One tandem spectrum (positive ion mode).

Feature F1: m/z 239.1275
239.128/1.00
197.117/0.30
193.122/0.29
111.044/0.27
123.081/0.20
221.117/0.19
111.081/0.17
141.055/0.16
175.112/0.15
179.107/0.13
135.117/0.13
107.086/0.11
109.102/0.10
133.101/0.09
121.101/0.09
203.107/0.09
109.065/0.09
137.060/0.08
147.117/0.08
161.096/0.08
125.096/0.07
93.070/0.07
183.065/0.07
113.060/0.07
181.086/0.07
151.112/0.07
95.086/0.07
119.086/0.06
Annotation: Likely formula C13H18O4 ([M+H]+, ion C13H19O4+). Estimated probability 0.88. Retention 5.9 min.
Peaks: 239.128 C13H19O4+ precursor; 221.117 C13H17O3+; 203.107 C13H15O2+; 197.117 C11H17O3+; 193.122 C12H17O2+; 183.065 C9H11O4+; 181.086 C10H13O3+; 179.107 C11H15O2+; 175.112 C12H15O+; 161.096 C11H13O+; 151.112 C10H15O+; 147.117 C11H15+; 141.055 C7H9O3+; 137.060 C8H9O2+; 135.117 C10H15+; 125.096 C8H13O+; 119.086 C9H11+; 113.060 C6H9O2+; 111.081 C7H11O+; 111.044 C6H7O2+; 109.102 C8H13+; 109.065 C7H9O+; 107.086 C8H11+; 95.086 C7H11+; 93.070 C7H9+

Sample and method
Source given for the study: environmental samples
MS platform: Q Exactive
Storage ph: 7
Time: 20 h
Setting: coastal seawater pier
Material: seawater extracted on PPL resin
Dose: 10 ng
Treatment: xenobiotic mix spike
Study: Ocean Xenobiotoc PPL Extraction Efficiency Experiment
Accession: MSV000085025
